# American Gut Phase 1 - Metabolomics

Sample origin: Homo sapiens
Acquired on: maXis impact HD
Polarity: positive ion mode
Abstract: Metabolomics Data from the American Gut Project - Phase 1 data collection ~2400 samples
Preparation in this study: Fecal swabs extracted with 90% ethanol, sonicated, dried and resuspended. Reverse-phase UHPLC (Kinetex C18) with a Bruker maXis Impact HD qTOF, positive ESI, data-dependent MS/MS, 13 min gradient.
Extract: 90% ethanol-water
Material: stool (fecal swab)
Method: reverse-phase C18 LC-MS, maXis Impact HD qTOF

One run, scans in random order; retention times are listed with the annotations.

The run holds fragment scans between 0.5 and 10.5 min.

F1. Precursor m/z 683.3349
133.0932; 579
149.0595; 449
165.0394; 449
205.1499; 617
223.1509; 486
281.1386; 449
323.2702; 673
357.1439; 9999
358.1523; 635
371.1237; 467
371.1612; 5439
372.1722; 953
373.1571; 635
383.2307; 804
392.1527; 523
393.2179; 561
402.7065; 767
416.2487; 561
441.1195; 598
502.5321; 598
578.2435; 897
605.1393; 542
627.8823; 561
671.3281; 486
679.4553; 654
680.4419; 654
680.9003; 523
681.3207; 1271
Formula C36H40F2N10O2 ([M+H]+), rings plus double bonds: 21. No structure assigned. RT 5.6 min.

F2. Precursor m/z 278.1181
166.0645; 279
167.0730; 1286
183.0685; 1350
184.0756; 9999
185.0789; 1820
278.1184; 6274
Formula only (level 4): C18H15NO2, [M+H]+. RT 2.8 min.

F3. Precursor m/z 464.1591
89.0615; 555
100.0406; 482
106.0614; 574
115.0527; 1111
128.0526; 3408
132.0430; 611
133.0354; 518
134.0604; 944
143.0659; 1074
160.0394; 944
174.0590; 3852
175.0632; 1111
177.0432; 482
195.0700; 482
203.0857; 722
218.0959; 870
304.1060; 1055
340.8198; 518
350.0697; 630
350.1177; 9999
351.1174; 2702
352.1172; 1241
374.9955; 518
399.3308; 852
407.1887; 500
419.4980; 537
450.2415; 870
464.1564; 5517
C20H26N5O6S+; most likely C20H25N5O6S as [M+H]+. No structure assigned. Class: Carboxylic acids and derivatives. Confidence 0.92. RT 3.1 min.
Candidates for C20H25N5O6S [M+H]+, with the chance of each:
  CC1(C)SC(CNC(=O)C(NC(=O)N2CCNC(=O)C2=O)c2ccccc2)NC1C(=O)O (in silico) (0.19)
  not listed (0.81)

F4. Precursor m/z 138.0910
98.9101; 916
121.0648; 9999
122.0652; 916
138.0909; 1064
Ion formula C8H12NO+; adduct and structure open. Confidence 1.00. RT 0.7 min.

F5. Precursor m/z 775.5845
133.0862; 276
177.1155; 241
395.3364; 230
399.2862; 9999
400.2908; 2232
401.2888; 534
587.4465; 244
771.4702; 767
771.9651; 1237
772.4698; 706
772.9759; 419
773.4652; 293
Ion formula C48H80NaO6+; adduct and structure open. Confidence 1.00. RT 6.4 min.
